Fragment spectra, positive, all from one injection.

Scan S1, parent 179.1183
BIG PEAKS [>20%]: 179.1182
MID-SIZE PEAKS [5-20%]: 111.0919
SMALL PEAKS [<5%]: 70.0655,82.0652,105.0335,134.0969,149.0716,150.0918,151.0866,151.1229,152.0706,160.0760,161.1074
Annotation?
Ion formula C10H15N2O+; adduct and structure open. (p = 0.99). Observed at 1.0 min.
Peak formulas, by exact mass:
- 179.1182 = C10H15N2O+ precursor
- 161.1074 = C10H13N2+ loss of H2O
- 151.1229 = C9H15N2+ loss of CO
- 151.0866 = C8H11N2O+ loss of C2H4
- 150.0918 = C9H12NO+ loss of CH3N
- 149.0716 = C8H9N2O+ loss of C2H6
- 134.0969 = C9H12N+ loss of CH3NO
- 111.0919 = C6H11N2+ loss of C4H4O
- 105.0335 = C7H5O+ loss of C3H10N2
- 82.0652 = C5H8N+ loss of C5H7NO
- 70.0655 = C4H8N+ loss of C6H7NO

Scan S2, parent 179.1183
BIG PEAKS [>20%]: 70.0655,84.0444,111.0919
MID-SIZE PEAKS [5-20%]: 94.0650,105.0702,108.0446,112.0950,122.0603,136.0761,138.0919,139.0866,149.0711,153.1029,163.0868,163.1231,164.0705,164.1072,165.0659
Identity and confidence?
Ion formula C10H15N2O+; adduct and structure open. (p = 0.94). Observed at 1.0 min.
Peak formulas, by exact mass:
- 163.0868 = C9H11N2O+ loss of CH4
- 153.1029 = C8H13N2O+ loss of C2H2
- 149.0711 = C8H9N2O+ loss of C2H6
- 139.0866 = C7H11N2O+ loss of C3H4
- 138.0919 = C8H12NO+ loss of C2H3N
- 136.0761 = C8H10NO+ loss of C2H5N
- 122.0603 = C7H8NO+ loss of C3H7N
- 111.0919 = C6H11N2+ loss of C4H4O
- 108.0446 = C6H6NO+ loss of C4H9N
- 105.0702 = C8H9+ loss of C2H6N2O
- 94.0650 = C6H8N+ loss of C4H7NO
- 84.0444 = C4H6NO+ loss of C6H9N
- 70.0655 = C4H8N+ loss of C6H7NO

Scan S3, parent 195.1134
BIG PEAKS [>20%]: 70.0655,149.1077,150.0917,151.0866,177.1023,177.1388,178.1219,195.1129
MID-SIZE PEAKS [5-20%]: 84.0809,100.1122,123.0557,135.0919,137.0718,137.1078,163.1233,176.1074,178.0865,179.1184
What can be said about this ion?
Ion formula C10H15N2O2+; adduct and structure open. (p = 0.91). Observed at 1.0 min.
Peak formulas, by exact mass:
- 195.1129 = C10H15N2O2+ precursor
- 178.0865 = C10H12NO2+ loss of NH3
- 177.1023 = C10H13N2O+ loss of H2O
- 151.0866 = C8H11N2O+ loss of C2H4O
- 150.0917 = C9H12NO+ loss of CH3NO
- 149.1077 = C9H13N2+ loss of CH2O2
- 137.1078 = C8H13N2+ loss of C2H2O2
- 137.0718 = C7H9N2O+ loss of C3H6O
- 135.0919 = C8H11N2+ loss of C2H4O2
- 123.0557 = C6H7N2O+ loss of C4H8O
- 84.0809 = C5H10N+ loss of C5H5NO2
- 70.0655 = C4H8N+ loss of C6H7NO2

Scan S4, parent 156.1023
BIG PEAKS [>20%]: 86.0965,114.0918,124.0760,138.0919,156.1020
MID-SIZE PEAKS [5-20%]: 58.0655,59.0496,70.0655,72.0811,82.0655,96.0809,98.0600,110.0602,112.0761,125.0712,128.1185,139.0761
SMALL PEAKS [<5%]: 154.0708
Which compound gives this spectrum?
Ion formula C8H14NO2+; adduct and structure open. (p = 1.00). Observed at 1.0 min.
Peak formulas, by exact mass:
- 156.1020 = C8H14NO2+ precursor
- 139.0761 = C8H11O2+ loss of NH3
- 138.0919 = C8H12NO+ loss of H2O
- 124.0760 = C7H10NO+ loss of CH4O
- 114.0918 = C6H12NO+ loss of C2H2O
- 112.0761 = C6H10NO+ loss of C2H4O
- 110.0602 = C6H8NO+ loss of C2H6O
- 98.0600 = C5H8NO+ loss of C3H6O
- 96.0809 = C6H10N+ loss of C2H4O2
- 86.0965 = C5H12N+ loss of C3H2O2
- 82.0655 = C5H8N+ loss of C3H6O2
- 72.0811 = C4H10N+ loss of C4H4O2
- 70.0655 = C4H8N+ loss of C4H6O2
- 59.0496 = C3H7O+ loss of C5H7NO
- 58.0655 = C3H8N+ loss of C5H6O2

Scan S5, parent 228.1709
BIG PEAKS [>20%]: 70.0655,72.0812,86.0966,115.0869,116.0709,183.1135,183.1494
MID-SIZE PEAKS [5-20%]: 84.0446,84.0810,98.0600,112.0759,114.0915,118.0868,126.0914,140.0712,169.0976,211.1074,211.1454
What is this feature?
Ion formula C11H22N3O2+; adduct and structure open. (p = 0.97). Observed at 1.0 min.
Peak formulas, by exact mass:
- 211.1454 = C11H19N2O2+ loss of NH3
- 183.1494 = C10H19N2O+ loss of CH3NO
- 183.1135 = C9H15N2O2+ loss of C2H7N
- 169.0976 = C8H13N2O2+ loss of C3H9N
- 140.0712 = C7H10NO2+ loss of C4H12N2
- 126.0914 = C7H12NO+ loss of C4H10N2O
- 118.0868 = C5H12NO2+ loss of C6H10N2
- 116.0709 = C5H10NO2+ loss of C6H12N2
- 115.0869 = C5H11N2O+ loss of C6H11NO
- 114.0915 = C6H12NO+ loss of C5H10N2O
- 112.0759 = C6H10NO+ loss of C5H12N2O
- 98.0600 = C5H8NO+ loss of C6H14N2O
- 86.0966 = C5H12N+ loss of C6H10N2O2
- 84.0810 = C5H10N+ loss of C6H12N2O2
- 84.0446 = C4H6NO+ loss of C7H16N2O
- 72.0812 = C4H10N+ loss of C7H12N2O2
- 70.0655 = C4H8N+ loss of C7H14N2O2

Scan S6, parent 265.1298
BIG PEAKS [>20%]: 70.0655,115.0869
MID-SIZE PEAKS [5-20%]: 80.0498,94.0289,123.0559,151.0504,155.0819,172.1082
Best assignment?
Likely formula C12H16N4O3 ([M+H]+, ion C12H17N4O3+). Likely class: Carboxylic acids and derivatives. (p = 0.96). Observed at 1.0 min.
Peak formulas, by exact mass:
- 172.1082 = C7H14N3O2+ loss of C5H3NO
- 155.0819 = C7H11N2O2+ loss of C5H6N2O
- 151.0504 = C7H7N2O2+ loss of C5H10N2O
- 123.0559 = C6H7N2O+ loss of C6H10N2O2
- 115.0869 = C5H11N2O+ loss of C7H6N2O2
- 94.0289 = C5H4NO+ loss of C7H13N3O2
- 80.0498 = C5H6N+ loss of C7H11N3O3
- 70.0655 = C4H8N+ loss of C8H9N3O3

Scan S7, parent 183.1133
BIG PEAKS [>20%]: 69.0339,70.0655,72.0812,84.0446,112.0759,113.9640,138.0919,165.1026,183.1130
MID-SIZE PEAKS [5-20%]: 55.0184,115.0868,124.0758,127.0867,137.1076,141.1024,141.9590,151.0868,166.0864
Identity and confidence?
Ion formula C9H15N2O2+; adduct and structure open. (p = 0.99). Observed at 1.0 min.
Peak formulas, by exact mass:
- 183.1130 = C9H15N2O2+ precursor
- 166.0864 = C9H12NO2+ loss of NH3
- 165.1026 = C9H13N2O+ loss of H2O
- 151.0868 = C8H11N2O+ loss of CH4O
- 141.1024 = C7H13N2O+ loss of C2H2O
- 138.0919 = C8H12NO+ loss of CH3NO
- 137.1076 = C8H13N2+ loss of CH2O2
- 127.0867 = C6H11N2O+ loss of C3H4O
- 124.0758 = C7H10NO+ loss of C2H5NO
- 115.0868 = C5H11N2O+ loss of C4H4O
- 112.0759 = C6H10NO+ loss of C3H5NO
- 84.0446 = C4H6NO+ loss of C5H9NO
- 72.0812 = C4H10N+ loss of C5H5NO2
- 70.0655 = C4H8N+ loss of C5H7NO2
- 69.0339 = C4H5O+ loss of C5H10N2O
- 55.0184 = C3H3O+ loss of C6H12N2O

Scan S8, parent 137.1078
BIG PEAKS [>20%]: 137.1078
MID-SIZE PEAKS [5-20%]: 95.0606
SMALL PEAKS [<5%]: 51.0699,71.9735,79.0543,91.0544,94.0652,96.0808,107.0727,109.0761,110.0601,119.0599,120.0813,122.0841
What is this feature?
Ion formula C8H13N2+; adduct and structure open. Possibly formed in the source. (p = 1.00). Observed at 1.0 min.
Peak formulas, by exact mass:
- 137.1078 = C8H13N2+ precursor
- 122.0841 = C7H10N2+•
- 120.0813 = C8H10N+ loss of NH3
- 109.0761 = C6H9N2+ loss of C2H4
- 107.0727 = C7H9N+•
- 96.0808 = C6H10N+ loss of C2H3N
- 95.0606 = C5H7N2+ loss of C3H6
- 94.0652 = C6H8N+ loss of C2H5N
- 91.0544 = C7H7+ loss of CH6N2
- 79.0543 = C6H7+ loss of C2H6N2

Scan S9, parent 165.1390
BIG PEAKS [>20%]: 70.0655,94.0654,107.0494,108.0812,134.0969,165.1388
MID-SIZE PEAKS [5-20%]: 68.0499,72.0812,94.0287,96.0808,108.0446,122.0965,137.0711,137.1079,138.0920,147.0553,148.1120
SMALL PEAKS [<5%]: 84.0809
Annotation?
Ion formula C10H17N2+; adduct and structure open. (p = 0.98). Observed at 1.0 min.
Possible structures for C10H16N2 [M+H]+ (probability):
- 1-methyl-2-(1-methylpyrrolidin-2-yl)pyrrole, CN1CCCC1c1cccn1C, p=10%
- something else, p=90%
Peak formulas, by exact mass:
- 165.1388 = C10H17N2+ precursor
- 148.1120 = C10H14N+ loss of NH3
- 137.1079 = C8H13N2+ loss of C2H4
- 134.0969 = C9H12N+ loss of CH5N
- 122.0965 = C8H12N+ loss of C2H5N
- 108.0812 = C7H10N+ loss of C3H7N
- 96.0808 = C6H10N+ loss of C4H7N
- 94.0654 = C6H8N+ loss of C4H9N
- 84.0809 = C5H10N+ loss of C5H7N
- 72.0812 = C4H10N+ loss of C6H7N
- 70.0655 = C4H8N+ loss of C6H9N
- 68.0499 = C4H6N+ loss of C6H11N

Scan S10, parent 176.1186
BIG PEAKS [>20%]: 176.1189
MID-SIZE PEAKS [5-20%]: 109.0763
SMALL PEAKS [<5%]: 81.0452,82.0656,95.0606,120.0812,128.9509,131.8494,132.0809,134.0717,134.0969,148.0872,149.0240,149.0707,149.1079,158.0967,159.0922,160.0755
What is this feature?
Best ion formula, uncertain: C10H14N3+. (p = 0.89). Observed at 1.0 min.
Peak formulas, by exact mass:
- 176.1189 = C10H14N3+ precursor
- 159.0922 = C10H11N2+ loss of NH3
- 149.1079 = C9H13N2+ loss of HCN
- 148.0872 = C8H10N3+ loss of C2H4
- 134.0969 = C9H12N+ loss of CH2N2
- 134.0717 = C7H8N3+ loss of C3H6
- 132.0809 = C9H10N+ loss of CH4N2
- 120.0812 = C8H10N+ loss of C2H4N2
- 109.0763 = C6H9N2+ loss of C4H5N
- 95.0606 = C5H7N2+ loss of C5H7N
- 82.0656 = C5H8N+ loss of C5H6N2
- 81.0452 = C4H5N2+ loss of C6H9N

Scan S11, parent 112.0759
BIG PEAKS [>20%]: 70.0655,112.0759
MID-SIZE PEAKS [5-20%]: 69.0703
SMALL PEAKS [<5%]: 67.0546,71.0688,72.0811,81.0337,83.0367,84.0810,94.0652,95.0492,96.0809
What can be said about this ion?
Ion formula C6H10NO+; adduct and structure open. (p = 0.98). Observed at 1.1 min.
Peak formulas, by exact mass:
- 112.0759 = C6H10NO+ precursor
- 95.0492 = C6H7O+ loss of NH3
- 94.0652 = C6H8N+ loss of H2O
- 84.0810 = C5H10N+ loss of CO
- 81.0337 = C5H5O+ loss of CH5N
- 70.0655 = C4H8N+ loss of C2H2O
- 69.0703 = C5H9+ loss of HNCO
- 67.0546 = C5H7+ loss of CH3NO

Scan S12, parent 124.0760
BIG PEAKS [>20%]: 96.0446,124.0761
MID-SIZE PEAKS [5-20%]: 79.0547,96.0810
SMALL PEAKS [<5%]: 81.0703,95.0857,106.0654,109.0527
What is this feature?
Ion formula C7H10NO+; adduct and structure open. (p = 0.99). Observed at 1.1 min.
Peak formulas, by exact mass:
- 124.0761 = C7H10NO+ precursor
- 109.0527 = C6H7NO+•
- 106.0654 = C7H8N+ loss of H2O
- 96.0810 = C6H10N+ loss of CO
- 96.0446 = C5H6NO+ loss of C2H4
- 81.0703 = C6H9+ loss of HNCO
- 79.0547 = C6H7+ loss of CH3NO

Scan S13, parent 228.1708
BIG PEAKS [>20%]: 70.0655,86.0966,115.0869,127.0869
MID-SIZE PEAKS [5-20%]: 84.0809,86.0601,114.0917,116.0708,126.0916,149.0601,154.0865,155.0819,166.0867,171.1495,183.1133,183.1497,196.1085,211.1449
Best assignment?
Ion formula C11H22N3O2+; adduct and structure open. (p = 0.97). Observed at 1.1 min.
Peak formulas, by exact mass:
- 211.1449 = C11H19N2O2+ loss of NH3
- 183.1497 = C10H19N2O+ loss of CH3NO
- 183.1133 = C9H15N2O2+ loss of C2H7N
- 171.1495 = C9H19N2O+ loss of C2H3NO
- 155.0819 = C7H11N2O2+ loss of C4H11N
- 154.0865 = C8H12NO2+ loss of C3H10N2
- 127.0869 = C6H11N2O+ loss of C5H11NO
- 126.0916 = C7H12NO+ loss of C4H10N2O
- 116.0708 = C5H10NO2+ loss of C6H12N2
- 115.0869 = C5H11N2O+ loss of C6H11NO
- 114.0917 = C6H12NO+ loss of C5H10N2O
- 86.0966 = C5H12N+ loss of C6H10N2O2
- 86.0601 = C4H8NO+ loss of C7H14N2O
- 84.0809 = C5H10N+ loss of C6H12N2O2
- 70.0655 = C4H8N+ loss of C7H14N2O2

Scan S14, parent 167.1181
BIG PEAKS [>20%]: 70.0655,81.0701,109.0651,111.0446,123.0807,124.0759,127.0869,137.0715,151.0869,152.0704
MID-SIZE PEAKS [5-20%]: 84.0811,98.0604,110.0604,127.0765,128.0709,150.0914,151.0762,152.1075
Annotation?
Ion formula C9H15N2O+; adduct and structure open. (p = 0.98). Observed at 1.1 min.
Peak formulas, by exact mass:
- 151.0869 = C8H11N2O+ loss of CH4
- 150.0914 = C9H12NO+ loss of NH3
- 137.0715 = C7H9N2O+ loss of C2H6
- 127.0869 = C6H11N2O+ loss of C3H4
- 124.0759 = C7H10NO+ loss of C2H5N
- 123.0807 = C8H11O+ loss of CH4N2
- 110.0604 = C6H8NO+ loss of C3H7N
- 109.0651 = C7H9O+ loss of C2H6N2
- 98.0604 = C5H8NO+ loss of C4H7N
- 84.0811 = C5H10N+ loss of C4H5NO
- 81.0701 = C6H9+ loss of C3H6N2O
- 70.0655 = C4H8N+ loss of C5H7NO

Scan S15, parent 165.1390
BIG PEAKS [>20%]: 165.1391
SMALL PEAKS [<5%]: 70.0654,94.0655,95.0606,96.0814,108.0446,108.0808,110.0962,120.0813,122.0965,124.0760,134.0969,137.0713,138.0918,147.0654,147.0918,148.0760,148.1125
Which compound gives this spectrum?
Ion formula C10H17N2+; adduct and structure open. (p = 0.97). Observed at 1.1 min.
Peak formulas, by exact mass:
- 165.1391 = C10H17N2+ precursor
- 148.1125 = C10H14N+ loss of NH3
- 134.0969 = C9H12N+ loss of CH5N
- 122.0965 = C8H12N+ loss of C2H5N
- 120.0813 = C8H10N+ loss of C2H7N
- 110.0962 = C7H12N+ loss of C3H5N
- 108.0808 = C7H10N+ loss of C3H7N
- 96.0814 = C6H10N+ loss of C4H7N
- 95.0606 = C5H7N2+ loss of C5H10
- 94.0655 = C6H8N+ loss of C4H9N
- 70.0654 = C4H8N+ loss of C6H9N

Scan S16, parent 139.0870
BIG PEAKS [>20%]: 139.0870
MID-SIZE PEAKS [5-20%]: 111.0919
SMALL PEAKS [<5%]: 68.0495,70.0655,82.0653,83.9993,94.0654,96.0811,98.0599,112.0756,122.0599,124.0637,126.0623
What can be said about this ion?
Ion formula C7H11N2O+; adduct and structure open. (p = 0.98). Observed at 1.1 min.
Peak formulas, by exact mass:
- 139.0870 = C7H11N2O+ precursor
- 124.0637 = C6H8N2O+•
- 122.0599 = C7H8NO+ loss of NH3
- 112.0756 = C6H10NO+ loss of HCN
- 111.0919 = C6H11N2+ loss of CO
- 98.0599 = C5H8NO+ loss of C2H3N
- 96.0811 = C6H10N+ loss of HNCO
- 94.0654 = C6H8N+ loss of CH3NO
- 82.0653 = C5H8N+ loss of C2H3NO
- 70.0655 = C4H8N+ loss of C3H3NO
- 68.0495 = C4H6N+ loss of C3H5NO

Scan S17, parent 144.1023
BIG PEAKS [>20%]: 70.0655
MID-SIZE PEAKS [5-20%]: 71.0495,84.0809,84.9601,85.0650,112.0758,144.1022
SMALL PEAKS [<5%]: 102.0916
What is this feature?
Ion formula C7H14NO2+; adduct and structure open. (p = 0.95). Observed at 1.1 min.
Peak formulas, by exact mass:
- 144.1022 = C7H14NO2+ precursor
- 112.0758 = C6H10NO+ loss of CH4O
- 102.0916 = C5H12NO+ loss of C2H2O
- 85.0650 = C5H9O+ loss of C2H5NO
- 84.0809 = C5H10N+ loss of C2H4O2
- 71.0495 = C4H7O+ loss of C3H7NO
- 70.0655 = C4H8N+ loss of C3H6O2

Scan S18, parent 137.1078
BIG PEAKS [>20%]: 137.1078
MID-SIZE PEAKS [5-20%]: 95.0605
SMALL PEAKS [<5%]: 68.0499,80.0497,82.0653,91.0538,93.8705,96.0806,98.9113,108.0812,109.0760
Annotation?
Ion formula C8H13N2+; adduct and structure open. (p = 1.00). Observed at 1.1 min.
Peak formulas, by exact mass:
- 137.1078 = C8H13N2+ precursor
- 109.0760 = C6H9N2+ loss of C2H4
- 108.0812 = C7H10N+ loss of CH3N
- 96.0806 = C6H10N+ loss of C2H3N
- 95.0605 = C5H7N2+ loss of C3H6
- 91.0538 = C7H7+ loss of CH6N2
- 82.0653 = C5H8N+ loss of C3H5N
- 80.0497 = C5H6N+ loss of C3H7N
- 68.0499 = C4H6N+ loss of C4H7N

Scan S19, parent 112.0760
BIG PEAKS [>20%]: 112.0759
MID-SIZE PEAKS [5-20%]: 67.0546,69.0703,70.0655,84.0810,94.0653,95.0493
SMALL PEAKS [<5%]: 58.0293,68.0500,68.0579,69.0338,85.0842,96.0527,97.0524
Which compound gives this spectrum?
Ion formula C6H10NO+; adduct and structure open. (p = 1.00). Observed at 1.2 min.
Peak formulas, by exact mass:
- 112.0759 = C6H10NO+ precursor
- 95.0493 = C6H7O+ loss of NH3
- 94.0653 = C6H8N+ loss of H2O
- 84.0810 = C5H10N+ loss of CO
- 70.0655 = C4H8N+ loss of C2H2O
- 69.0703 = C5H9+ loss of HNCO
- 69.0338 = C4H5O+ loss of C2H5N
- 68.0500 = C4H6N+ loss of C2H4O
- 67.0546 = C5H7+ loss of CH3NO
- 58.0293 = C2H4NO+ loss of C4H6

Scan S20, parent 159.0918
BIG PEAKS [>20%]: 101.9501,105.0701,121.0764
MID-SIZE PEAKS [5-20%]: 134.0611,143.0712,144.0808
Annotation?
Ion formula C10H11N2+; adduct and structure open. (p = 0.96). Observed at 1.2 min.
Peak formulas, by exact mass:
- 121.0764 = C7H9N2+ loss of C3H2
- 105.0701 = C8H9+ loss of C2H2N2

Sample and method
Source: Homo sapiens
Mass spectrometer: Q Exactive
Method: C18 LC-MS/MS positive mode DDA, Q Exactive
Material: tooth crown (enamel and dentin)
Treatment: hydrogen peroxide bleaching
Data set: phase 3 300 human teeth samples
